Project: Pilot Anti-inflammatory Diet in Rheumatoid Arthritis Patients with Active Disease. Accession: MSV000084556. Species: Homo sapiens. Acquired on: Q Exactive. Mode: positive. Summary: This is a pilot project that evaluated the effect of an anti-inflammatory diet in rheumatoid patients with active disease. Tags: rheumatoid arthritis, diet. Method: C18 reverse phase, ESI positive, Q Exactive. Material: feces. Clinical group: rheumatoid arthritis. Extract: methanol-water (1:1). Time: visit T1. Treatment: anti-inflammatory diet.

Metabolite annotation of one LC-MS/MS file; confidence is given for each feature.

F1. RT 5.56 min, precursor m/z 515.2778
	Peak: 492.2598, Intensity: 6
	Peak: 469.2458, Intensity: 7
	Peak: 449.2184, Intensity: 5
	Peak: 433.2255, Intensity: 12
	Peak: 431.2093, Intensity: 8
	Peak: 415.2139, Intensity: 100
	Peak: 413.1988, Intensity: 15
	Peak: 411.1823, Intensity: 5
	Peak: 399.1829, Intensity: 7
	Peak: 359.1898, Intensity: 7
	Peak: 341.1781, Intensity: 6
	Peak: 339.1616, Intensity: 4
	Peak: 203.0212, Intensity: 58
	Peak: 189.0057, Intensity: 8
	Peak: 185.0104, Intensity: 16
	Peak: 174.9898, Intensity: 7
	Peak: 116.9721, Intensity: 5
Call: No annotation.

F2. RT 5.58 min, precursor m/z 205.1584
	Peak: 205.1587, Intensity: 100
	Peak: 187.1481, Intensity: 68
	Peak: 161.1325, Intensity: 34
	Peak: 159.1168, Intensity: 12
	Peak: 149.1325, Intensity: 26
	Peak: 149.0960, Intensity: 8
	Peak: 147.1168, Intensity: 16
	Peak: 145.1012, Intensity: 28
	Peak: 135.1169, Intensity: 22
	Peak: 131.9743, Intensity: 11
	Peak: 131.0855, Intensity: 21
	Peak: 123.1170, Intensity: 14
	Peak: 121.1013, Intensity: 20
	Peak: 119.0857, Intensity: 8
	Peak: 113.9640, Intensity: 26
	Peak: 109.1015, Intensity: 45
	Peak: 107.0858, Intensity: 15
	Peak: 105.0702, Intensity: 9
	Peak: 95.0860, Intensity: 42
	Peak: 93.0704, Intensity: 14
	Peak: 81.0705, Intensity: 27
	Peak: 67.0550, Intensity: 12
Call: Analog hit: b-Caryophyllene oxide | C=C1CCC2OC2(C)CCC2C1CC2(C)C | [M+H]+ | delta -16.0313 | -CH4. Formula C14H20O, [M+H]+. The scaffold is a hypothesis.
Fragment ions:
  205.1587 = C14H21O+ precursor
  187.1481 = C14H19+ loss of H2O
  161.1325 = C12H17+ loss of C2H4O
  159.1168 = C12H15+ loss of C2H6O
  149.1325 = C11H17+ loss of C3H4O
  149.0960 = C10H13O+ loss of C4H8
  147.1168 = C11H15+ loss of C3H6O
  145.1012 = C11H13+ loss of C3H8O
  135.1169 = C10H15+ loss of C4H6O
  131.0855 = C10H11+ loss of C4H10O
  123.1170 = C9H15+ loss of C5H6O
  121.1013 = C9H13+ loss of C5H8O
  119.0857 = C9H11+ loss of C5H10O
  109.1015 = C8H13+ loss of C6H8O
  107.0858 = C8H11+ loss of C6H10O
  105.0702 = C8H9+
  95.0860 = C7H11+
  93.0704 = C7H9+
  81.0705 = C6H9+
  67.0550 = C5H7+

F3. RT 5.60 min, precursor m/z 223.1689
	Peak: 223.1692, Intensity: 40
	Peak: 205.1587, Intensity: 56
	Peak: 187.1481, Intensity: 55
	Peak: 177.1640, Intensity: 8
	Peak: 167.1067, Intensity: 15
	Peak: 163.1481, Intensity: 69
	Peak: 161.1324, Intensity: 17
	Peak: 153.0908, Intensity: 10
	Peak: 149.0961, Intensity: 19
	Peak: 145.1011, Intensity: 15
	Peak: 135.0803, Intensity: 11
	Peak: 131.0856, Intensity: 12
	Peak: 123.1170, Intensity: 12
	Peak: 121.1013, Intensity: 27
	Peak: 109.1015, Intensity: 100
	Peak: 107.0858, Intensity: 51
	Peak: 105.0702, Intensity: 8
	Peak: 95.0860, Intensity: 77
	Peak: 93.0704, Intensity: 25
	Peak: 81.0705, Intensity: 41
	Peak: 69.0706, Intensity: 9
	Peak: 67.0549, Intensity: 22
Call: Level 3: related to the [M+H-H2O]+ ion of 5-hydroxyculmorin, CC1(C)C(O)CCC2(C)C3C(O)CC2(C)C(O)C31, with -CH2 (-14.0157 Da). Ion formula C14H23O2+. The link is tentative.
Fragment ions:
  223.1692 = C14H23O2+ precursor
  205.1587 = C14H21O+ loss of H2O
  187.1481 = C14H19+ loss of 2 H2O
  177.1640 = C13H21+ loss of CH2O2
  163.1481 = C12H19+ loss of C2H4O2
  161.1324 = C12H17+ loss of C2H6O2
  149.0961 = C10H13O+ loss of C4H10O
  145.1011 = C11H13+ loss of C3H10O2
  135.0803 = C9H11O+ loss of C5H12O
  123.1170 = C9H15+
  121.1013 = C9H13+
  109.1015 = C8H13+
  107.0858 = C8H11+
  105.0702 = C8H9+
  95.0860 = C7H11+
  93.0704 = C7H9+
  81.0705 = C6H9+
  69.0706 = C5H9+
  67.0549 = C5H7+

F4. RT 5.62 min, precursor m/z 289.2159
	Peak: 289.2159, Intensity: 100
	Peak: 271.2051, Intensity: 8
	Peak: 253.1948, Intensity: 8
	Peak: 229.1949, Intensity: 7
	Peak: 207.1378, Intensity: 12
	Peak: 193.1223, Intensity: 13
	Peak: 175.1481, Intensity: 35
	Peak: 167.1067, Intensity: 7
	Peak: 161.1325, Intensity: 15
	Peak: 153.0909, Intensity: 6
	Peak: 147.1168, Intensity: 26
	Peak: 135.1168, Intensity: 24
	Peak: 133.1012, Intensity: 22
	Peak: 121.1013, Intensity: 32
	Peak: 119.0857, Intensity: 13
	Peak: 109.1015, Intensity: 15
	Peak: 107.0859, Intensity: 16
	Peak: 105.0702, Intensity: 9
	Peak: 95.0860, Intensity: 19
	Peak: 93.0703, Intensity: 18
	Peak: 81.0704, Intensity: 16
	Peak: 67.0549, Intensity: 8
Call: Ion formula C19H29O2+; adduct and structure open. Estimated probability 1.00.
Fragment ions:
  289.2159 = C19H29O2+ precursor
  271.2051 = C19H27O+ loss of H2O
  253.1948 = C19H25+ loss of 2 H2O
  229.1949 = C17H25+ loss of C2H4O2
  207.1378 = C13H19O2+ loss of C6H10
  193.1223 = C12H17O2+ loss of C7H12
  175.1481 = C13H19+
  167.1067 = C10H15O2+
  161.1325 = C12H17+
  153.0909 = C9H13O2+
  147.1168 = C11H15+
  135.1168 = C10H15+
  133.1012 = C10H13+
  121.1013 = C9H13+
  119.0857 = C9H11+
  109.1015 = C8H13+
  107.0859 = C8H11+
  105.0702 = C8H9+
  95.0860 = C7H11+
  93.0703 = C7H9+
  81.0704 = C6H9+
  67.0549 = C5H7+

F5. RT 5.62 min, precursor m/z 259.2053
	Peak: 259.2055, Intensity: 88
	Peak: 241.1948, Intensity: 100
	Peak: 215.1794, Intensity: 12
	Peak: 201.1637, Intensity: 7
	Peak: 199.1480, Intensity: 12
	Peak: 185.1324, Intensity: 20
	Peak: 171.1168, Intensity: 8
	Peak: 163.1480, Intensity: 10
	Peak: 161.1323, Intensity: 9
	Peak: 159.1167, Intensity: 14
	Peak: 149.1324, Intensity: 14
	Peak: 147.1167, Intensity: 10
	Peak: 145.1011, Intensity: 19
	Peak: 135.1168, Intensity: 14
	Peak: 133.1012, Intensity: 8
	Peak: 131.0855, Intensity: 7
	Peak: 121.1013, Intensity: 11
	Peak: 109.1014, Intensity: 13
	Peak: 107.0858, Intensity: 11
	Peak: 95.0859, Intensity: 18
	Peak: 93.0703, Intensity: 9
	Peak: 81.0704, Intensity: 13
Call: Ion formula C18H27O+; adduct and structure open. Estimated probability 1.00.
Fragment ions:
  259.2055 = C18H27O+ precursor
  241.1948 = C18H25+ loss of H2O
  215.1794 = C16H23+ loss of C2H4O
  201.1637 = C15H21+ loss of C3H6O
  199.1480 = C15H19+ loss of C3H8O
  185.1324 = C14H17+ loss of C4H10O
  171.1168 = C13H15+ loss of C5H12O
  163.1480 = C12H19+ loss of C6H8O
  161.1323 = C12H17+ loss of C6H10O
  159.1167 = C12H15+
  149.1324 = C11H17+
  147.1167 = C11H15+
  145.1011 = C11H13+
  135.1168 = C10H15+
  133.1012 = C10H13+
  131.0855 = C10H11+
  121.1013 = C9H13+
  109.1014 = C8H13+
  107.0858 = C8H11+
  95.0859 = C7H11+
  93.0703 = C7H9+
  81.0704 = C6H9+

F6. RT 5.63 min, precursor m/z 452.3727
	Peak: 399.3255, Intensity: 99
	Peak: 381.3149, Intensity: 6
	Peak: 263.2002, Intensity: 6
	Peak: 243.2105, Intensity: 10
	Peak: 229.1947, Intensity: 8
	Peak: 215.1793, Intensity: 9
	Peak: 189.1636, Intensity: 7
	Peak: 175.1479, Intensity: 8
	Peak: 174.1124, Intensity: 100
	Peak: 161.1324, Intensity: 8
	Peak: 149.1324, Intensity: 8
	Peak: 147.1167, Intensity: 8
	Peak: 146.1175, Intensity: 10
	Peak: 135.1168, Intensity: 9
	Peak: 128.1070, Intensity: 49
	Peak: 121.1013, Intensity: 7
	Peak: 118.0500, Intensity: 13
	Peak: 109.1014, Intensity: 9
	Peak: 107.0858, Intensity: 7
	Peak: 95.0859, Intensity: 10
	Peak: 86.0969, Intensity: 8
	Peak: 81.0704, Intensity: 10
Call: Ion formula C27H50NO4+; adduct and structure open. Likely class: Steroids and steroid derivatives. Estimated probability 0.96.
Fragment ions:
  399.3255 = C27H43O2+ loss of 2 H2O + NH3
  381.3149 = C27H41O+ loss of H9NO3
  263.2002 = C17H27O2+
  243.2105 = C18H27+
  229.1947 = C17H25+
  215.1793 = C16H23+
  189.1636 = C14H21+
  175.1479 = C13H19+
  174.1124 = C8H16NO3+
  161.1324 = C12H17+
  149.1324 = C11H17+
  147.1167 = C11H15+
  135.1168 = C10H15+
  121.1013 = C9H13+
  109.1014 = C8H13+
  107.0858 = C8H11+
  95.0859 = C7H11+
  81.0704 = C6H9+

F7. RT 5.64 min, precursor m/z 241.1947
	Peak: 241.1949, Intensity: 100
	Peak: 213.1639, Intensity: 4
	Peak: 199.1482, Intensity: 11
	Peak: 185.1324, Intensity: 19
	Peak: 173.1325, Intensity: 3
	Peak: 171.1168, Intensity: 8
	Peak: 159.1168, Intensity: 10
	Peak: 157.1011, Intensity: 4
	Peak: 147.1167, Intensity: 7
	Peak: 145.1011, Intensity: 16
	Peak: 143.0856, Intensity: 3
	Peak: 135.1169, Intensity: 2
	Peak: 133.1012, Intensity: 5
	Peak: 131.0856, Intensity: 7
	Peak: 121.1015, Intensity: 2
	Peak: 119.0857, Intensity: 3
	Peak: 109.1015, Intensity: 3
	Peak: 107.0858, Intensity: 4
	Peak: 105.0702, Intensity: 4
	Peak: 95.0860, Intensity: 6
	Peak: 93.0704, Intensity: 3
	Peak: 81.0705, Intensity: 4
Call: Ion formula C18H25+; adduct and structure open. Estimated probability 1.00.
Fragment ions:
  241.1949 = C18H25+ precursor
  213.1639 = C16H21+ loss of C2H4
  199.1482 = C15H19+ loss of C3H6
  185.1324 = C14H17+ loss of C4H8
  173.1325 = C13H17+ loss of C5H8
  171.1168 = C13H15+ loss of C5H10
  159.1168 = C12H15+ loss of C6H10
  157.1011 = C12H13+ loss of C6H12
  147.1167 = C11H15+ loss of C7H10
  145.1011 = C11H13+ loss of C7H12
  143.0856 = C11H11+ loss of C7H14
  135.1169 = C10H15+
  133.1012 = C10H13+
  131.0856 = C10H11+
  121.1015 = C9H13+
  119.0857 = C9H11+
  109.1015 = C8H13+
  107.0858 = C8H11+
  105.0702 = C8H9+
  95.0860 = C7H11+
  93.0704 = C7H9+
  81.0705 = C6H9+

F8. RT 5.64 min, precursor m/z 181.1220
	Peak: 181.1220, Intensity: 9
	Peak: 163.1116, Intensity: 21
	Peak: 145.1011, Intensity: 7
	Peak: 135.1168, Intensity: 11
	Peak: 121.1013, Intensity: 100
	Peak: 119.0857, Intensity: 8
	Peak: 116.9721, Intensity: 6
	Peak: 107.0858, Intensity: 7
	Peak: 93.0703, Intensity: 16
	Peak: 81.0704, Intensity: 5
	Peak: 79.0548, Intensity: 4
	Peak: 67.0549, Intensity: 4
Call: Likely formula C11H16O2 ([M+H]+, ion C11H17O2+). Estimated probability 0.90.
Fragment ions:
  181.1220 = C11H17O2+ precursor
  163.1116 = C11H15O+ loss of H2O
  145.1011 = C11H13+ loss of 2 H2O
  135.1168 = C10H15+ loss of CH2O2
  121.1013 = C9H13+ loss of C2H4O2
  119.0857 = C9H11+ loss of C2H6O2
  107.0858 = C8H11+ loss of C3H6O2
  93.0703 = C7H9+ loss of C4H8O2
  81.0704 = C6H9+
  79.0548 = C6H7+
  67.0549 = C5H7+

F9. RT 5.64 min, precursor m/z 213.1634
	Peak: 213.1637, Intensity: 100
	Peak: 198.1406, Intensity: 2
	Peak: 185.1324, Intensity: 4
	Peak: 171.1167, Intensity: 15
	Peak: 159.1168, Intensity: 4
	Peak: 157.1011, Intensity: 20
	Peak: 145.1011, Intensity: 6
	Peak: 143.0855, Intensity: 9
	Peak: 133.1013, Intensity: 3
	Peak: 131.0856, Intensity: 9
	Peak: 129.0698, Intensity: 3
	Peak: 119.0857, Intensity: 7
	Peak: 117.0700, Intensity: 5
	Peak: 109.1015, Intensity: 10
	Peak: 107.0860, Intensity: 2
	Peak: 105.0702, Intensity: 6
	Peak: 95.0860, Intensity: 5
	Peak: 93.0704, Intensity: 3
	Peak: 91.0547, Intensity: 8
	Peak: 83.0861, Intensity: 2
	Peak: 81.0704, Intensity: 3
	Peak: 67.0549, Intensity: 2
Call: Ion formula C16H21+; adduct and structure open. Estimated probability 1.00.
Fragment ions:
  213.1637 = C16H21+ precursor
  185.1324 = C14H17+ loss of C2H4
  171.1167 = C13H15+ loss of C3H6
  159.1168 = C12H15+ loss of C4H6
  157.1011 = C12H13+ loss of C4H8
  145.1011 = C11H13+ loss of C5H8
  143.0855 = C11H11+ loss of C5H10
  133.1013 = C10H13+ loss of C6H8
  131.0856 = C10H11+ loss of C6H10
  129.0698 = C10H9+ loss of C6H12
  119.0857 = C9H11+ loss of C7H10
  117.0700 = C9H9+ loss of C7H12
  109.1015 = C8H13+
  107.0860 = C8H11+
  105.0702 = C8H9+
  95.0860 = C7H11+
  93.0704 = C7H9+
  91.0547 = C7H7+
  83.0861 = C6H11+
  81.0704 = C6H9+
  67.0549 = C5H7+

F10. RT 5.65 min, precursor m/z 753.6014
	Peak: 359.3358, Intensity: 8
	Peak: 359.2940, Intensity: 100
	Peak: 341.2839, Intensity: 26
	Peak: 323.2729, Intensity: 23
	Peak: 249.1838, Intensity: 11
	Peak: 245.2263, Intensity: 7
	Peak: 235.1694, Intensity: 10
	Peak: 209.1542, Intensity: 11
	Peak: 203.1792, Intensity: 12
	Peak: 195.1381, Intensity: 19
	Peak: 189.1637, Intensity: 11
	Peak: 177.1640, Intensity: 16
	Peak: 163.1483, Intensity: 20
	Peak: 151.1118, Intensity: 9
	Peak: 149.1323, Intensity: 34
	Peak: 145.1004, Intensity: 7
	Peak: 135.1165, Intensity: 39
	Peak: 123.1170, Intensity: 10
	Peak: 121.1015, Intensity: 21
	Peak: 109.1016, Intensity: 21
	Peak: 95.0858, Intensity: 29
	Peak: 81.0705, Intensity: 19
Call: Ion formula C48H81O6+; adduct and structure open. Likely class: Steroids and steroid derivatives. Estimated probability 1.00.
Fragment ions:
  359.2940 = C24H39O2+
  341.2839 = C24H37O+
  323.2729 = C24H35+
  245.2263 = C18H29+
  235.1694 = C15H23O2+
  209.1542 = C13H21O2+
  203.1792 = C15H23+
  195.1381 = C12H19O2+
  189.1637 = C14H21+
  177.1640 = C13H21+
  163.1483 = C12H19+
  151.1118 = C10H15O+
  149.1323 = C11H17+
  145.1004 = C11H13+
  135.1165 = C10H15+
  123.1170 = C9H15+
  121.1015 = C9H13+
  109.1016 = C8H13+
  95.0858 = C7H11+
  81.0705 = C6H9+

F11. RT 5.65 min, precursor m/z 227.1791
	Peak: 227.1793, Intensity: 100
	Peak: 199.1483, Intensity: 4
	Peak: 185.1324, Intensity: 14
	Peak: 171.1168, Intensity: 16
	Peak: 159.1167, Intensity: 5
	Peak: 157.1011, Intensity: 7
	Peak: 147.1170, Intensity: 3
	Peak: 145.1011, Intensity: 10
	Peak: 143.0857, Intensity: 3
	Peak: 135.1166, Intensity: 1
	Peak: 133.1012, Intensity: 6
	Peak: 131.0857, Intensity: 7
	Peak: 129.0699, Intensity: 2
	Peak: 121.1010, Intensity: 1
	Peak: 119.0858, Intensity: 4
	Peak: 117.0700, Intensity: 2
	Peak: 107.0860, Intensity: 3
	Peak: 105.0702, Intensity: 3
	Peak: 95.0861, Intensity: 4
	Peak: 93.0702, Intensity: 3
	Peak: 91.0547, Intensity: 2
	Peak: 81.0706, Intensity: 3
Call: Ion formula C17H23+; adduct and structure open. Estimated probability 1.00.
Fragment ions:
  227.1793 = C17H23+ precursor
  199.1483 = C15H19+ loss of C2H4
  185.1324 = C14H17+ loss of C3H6
  171.1168 = C13H15+ loss of C4H8
  159.1167 = C12H15+ loss of C5H8
  157.1011 = C12H13+ loss of C5H10
  147.1170 = C11H15+ loss of C6H8
  145.1011 = C11H13+ loss of C6H10
  143.0857 = C11H11+ loss of C6H12
  135.1166 = C10H15+ loss of C7H8
  133.1012 = C10H13+ loss of C7H10
  131.0857 = C10H11+ loss of C7H12
  129.0699 = C10H9+ loss of C7H14
  121.1010 = C9H13+
  119.0858 = C9H11+
  117.0700 = C9H9+
  107.0860 = C8H11+
  105.0702 = C8H9+
  95.0861 = C7H11+
  93.0702 = C7H9+
  91.0547 = C7H7+
  81.0706 = C6H9+

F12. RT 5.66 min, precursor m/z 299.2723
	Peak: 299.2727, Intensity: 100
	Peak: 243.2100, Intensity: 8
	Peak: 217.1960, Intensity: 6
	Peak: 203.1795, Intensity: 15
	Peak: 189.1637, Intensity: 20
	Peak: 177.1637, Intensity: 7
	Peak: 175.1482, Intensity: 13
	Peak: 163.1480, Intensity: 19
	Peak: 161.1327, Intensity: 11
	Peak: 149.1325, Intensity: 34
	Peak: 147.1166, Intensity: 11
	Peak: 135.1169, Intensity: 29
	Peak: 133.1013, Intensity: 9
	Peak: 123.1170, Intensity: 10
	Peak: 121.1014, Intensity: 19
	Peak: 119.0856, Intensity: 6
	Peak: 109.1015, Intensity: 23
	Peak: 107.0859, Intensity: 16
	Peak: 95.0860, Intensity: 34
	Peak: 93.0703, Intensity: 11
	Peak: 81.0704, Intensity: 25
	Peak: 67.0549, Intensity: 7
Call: Ion formula C22H35+; adduct and structure open. Estimated probability 0.98.
Fragment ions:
  299.2727 = C22H35+ precursor
  243.2100 = C18H27+ loss of C4H8
  217.1960 = C16H25+ loss of C6H10
  203.1795 = C15H23+ loss of C7H12
  189.1637 = C14H21+
  177.1637 = C13H21+
  175.1482 = C13H19+
  163.1480 = C12H19+
  161.1327 = C12H17+
  149.1325 = C11H17+
  147.1166 = C11H15+
  135.1169 = C10H15+
  133.1013 = C10H13+
  123.1170 = C9H15+
  121.1014 = C9H13+
  119.0856 = C9H11+
  109.1015 = C8H13+
  107.0859 = C8H11+
  95.0860 = C7H11+
  93.0703 = C7H9+
  81.0704 = C6H9+
  67.0549 = C5H7+

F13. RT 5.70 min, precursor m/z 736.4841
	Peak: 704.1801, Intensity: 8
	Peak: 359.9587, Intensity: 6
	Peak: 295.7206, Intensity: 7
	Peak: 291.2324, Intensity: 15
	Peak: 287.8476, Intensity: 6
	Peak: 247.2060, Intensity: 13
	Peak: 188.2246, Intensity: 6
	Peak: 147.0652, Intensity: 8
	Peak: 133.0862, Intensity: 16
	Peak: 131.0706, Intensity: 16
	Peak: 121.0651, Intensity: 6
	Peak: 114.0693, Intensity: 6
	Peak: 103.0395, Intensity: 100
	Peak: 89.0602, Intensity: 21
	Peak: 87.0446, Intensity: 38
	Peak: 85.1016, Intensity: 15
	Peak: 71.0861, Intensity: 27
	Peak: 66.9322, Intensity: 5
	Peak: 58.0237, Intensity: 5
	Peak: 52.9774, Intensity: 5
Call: Likely formula C37H66O13 ([M+NH4]+, ion C37H70NO13+). Likely class: Phenol ethers. Estimated probability 0.97.
Fragment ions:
  291.2324 = C19H31O2+
  247.2060 = C17H27O+
  147.0652 = C6H11O4+
  133.0862 = C6H13O3+
  131.0706 = C6H11O3+
  121.0651 = C8H9O+
  103.0395 = C4H7O3+
  89.0602 = C4H9O2+
  87.0446 = C4H7O2+
  85.1016 = C6H13+
  71.0861 = C5H11+
Possible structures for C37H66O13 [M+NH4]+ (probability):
  CCCCCCCCCc1ccc(OCCOCCOCCOCCOCCOCCOCCOCCOCCOCCOCC(=O)O)cc1 0.45
  CCC(C)CCC(CC)c1ccc(OCCOCCOCCOCCOCCOCCOCCOCCOCCOCCOCC(=O)O)cc1 0.07
  not listed 0.48

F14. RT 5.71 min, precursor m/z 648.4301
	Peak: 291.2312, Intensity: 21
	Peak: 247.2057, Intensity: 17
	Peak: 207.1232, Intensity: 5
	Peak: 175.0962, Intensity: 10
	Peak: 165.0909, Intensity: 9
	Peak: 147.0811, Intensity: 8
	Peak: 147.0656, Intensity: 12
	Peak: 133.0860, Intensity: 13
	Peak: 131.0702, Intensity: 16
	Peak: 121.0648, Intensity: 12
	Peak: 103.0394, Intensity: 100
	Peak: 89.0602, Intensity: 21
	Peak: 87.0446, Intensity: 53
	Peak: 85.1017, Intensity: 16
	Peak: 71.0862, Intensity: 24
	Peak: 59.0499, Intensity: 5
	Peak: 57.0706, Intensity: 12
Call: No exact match. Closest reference: Nonoxynol-9, CCCCCCCCCc1ccc(OCCOCCOCCOCCOCCOCCOCCOCCOCCO)cc1 ([M+NH4]+ 634.4525), shifted by +13.9793 (+O -H2). Likely C33H58O11, observed as [M+NH4]+. Likely change: CH2 oxidized to a carbonyl. The scaffold is a hypothesis.
Fragment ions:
  291.2312 = C19H31O2+
  247.2057 = C17H27O+
  175.0962 = C8H15O4+
  165.0909 = C10H13O2+
  147.0811 = C10H11O+
  147.0656 = C6H11O4+
  133.0860 = C6H13O3+
  131.0702 = C6H11O3+
  121.0648 = C8H9O+
  103.0394 = C4H7O3+
  89.0602 = C4H9O2+
  87.0446 = C4H7O2+
  85.1017 = C6H13+
  71.0862 = C5H11+
  57.0706 = C4H9+

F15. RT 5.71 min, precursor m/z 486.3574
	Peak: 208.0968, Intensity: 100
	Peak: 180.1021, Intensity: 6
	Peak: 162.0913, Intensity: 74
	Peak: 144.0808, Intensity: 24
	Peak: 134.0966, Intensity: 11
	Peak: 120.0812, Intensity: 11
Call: Ion formula probably C30H48NO4+. Estimated probability 0.50.
Fragment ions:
  208.0968 = C11H14NO3+
  180.1021 = C10H14NO2+
  162.0913 = C10H12NO+
  144.0808 = C10H10N+
  134.0966 = C9H12N+
  120.0812 = C8H10N+

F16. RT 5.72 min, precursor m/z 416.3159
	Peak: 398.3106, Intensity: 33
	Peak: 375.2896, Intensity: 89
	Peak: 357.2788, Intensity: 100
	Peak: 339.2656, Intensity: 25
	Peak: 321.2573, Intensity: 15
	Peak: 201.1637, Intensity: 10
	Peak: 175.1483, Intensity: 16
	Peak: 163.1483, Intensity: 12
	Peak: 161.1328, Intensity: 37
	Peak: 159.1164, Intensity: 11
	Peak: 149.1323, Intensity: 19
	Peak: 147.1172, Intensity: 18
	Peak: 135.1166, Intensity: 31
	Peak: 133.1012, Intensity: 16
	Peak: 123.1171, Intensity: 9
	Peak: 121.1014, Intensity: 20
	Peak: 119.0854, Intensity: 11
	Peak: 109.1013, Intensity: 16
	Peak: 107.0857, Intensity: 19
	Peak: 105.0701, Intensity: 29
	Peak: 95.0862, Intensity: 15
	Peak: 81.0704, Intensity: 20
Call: Ion formula C26H42NO3+; adduct and structure open. Likely class: Steroids and steroid derivatives. Estimated probability 0.96.
Fragment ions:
  375.2896 = C24H39O3+ loss of C2H3N
  357.2788 = C24H37O2+ loss of C2H5NO
  321.2573 = C24H33+ loss of C2H9NO3
  201.1637 = C15H21+
  175.1483 = C13H19+
  163.1483 = C12H19+
  161.1328 = C12H17+
  159.1164 = C12H15+
  149.1323 = C11H17+
  147.1172 = C11H15+
  135.1166 = C10H15+
  133.1012 = C10H13+
  123.1171 = C9H15+
  121.1014 = C9H13+
  119.0854 = C9H11+
  109.1013 = C8H13+
  107.0857 = C8H11+
  105.0701 = C8H9+
  95.0862 = C7H11+
  81.0704 = C6H9+

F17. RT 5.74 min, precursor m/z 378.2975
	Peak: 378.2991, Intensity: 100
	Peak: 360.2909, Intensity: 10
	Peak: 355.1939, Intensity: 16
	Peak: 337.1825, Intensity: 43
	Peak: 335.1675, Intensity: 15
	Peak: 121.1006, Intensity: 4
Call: Unknown.

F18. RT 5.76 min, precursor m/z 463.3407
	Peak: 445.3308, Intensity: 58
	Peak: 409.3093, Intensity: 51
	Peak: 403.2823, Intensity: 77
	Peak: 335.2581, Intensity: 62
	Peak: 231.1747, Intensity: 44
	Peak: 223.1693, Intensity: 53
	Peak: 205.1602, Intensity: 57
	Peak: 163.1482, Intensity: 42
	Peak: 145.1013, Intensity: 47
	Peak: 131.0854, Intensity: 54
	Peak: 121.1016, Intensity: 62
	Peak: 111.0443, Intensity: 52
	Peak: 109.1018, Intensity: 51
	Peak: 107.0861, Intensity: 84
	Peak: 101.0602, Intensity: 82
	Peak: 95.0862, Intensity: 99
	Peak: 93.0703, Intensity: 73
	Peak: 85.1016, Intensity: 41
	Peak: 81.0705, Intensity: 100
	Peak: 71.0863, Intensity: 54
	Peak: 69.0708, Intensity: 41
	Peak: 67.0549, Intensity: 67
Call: Ion formula probably C28H47O5+. Estimated probability 0.81.
Fragment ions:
  445.3308 = C28H45O4+ loss of H2O
  409.3093 = C28H41O2+ loss of 3 H2O
  335.2581 = C21H35O3+
  231.1747 = C16H23O+
  223.1693 = C14H23O2+
  163.1482 = C12H19+
  145.1013 = C11H13+
  131.0854 = C10H11+
  121.1016 = C9H13+
  111.0443 = C6H7O2+
  109.1018 = C8H13+
  107.0861 = C8H11+
  101.0602 = C5H9O2+
  95.0862 = C7H11+
  93.0703 = C7H9+
  85.1016 = C6H13+
  81.0705 = C6H9+
  71.0863 = C5H11+
  69.0708 = C5H9+
  67.0549 = C5H7+

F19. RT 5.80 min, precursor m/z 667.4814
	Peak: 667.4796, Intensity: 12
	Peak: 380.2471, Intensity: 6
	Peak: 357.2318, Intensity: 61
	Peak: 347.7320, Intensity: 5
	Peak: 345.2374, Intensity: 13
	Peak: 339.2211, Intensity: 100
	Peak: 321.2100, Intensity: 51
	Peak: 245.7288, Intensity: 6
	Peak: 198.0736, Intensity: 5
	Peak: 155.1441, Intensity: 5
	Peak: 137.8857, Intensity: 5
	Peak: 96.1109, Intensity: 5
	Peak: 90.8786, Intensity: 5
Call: No confident match or formula.

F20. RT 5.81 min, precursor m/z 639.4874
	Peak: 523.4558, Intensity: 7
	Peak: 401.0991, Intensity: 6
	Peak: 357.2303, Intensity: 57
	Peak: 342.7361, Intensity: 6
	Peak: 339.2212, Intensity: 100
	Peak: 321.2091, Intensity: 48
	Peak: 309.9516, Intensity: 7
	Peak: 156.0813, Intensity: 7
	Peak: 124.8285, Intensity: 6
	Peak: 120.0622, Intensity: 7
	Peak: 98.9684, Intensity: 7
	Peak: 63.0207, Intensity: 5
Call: Unknown.
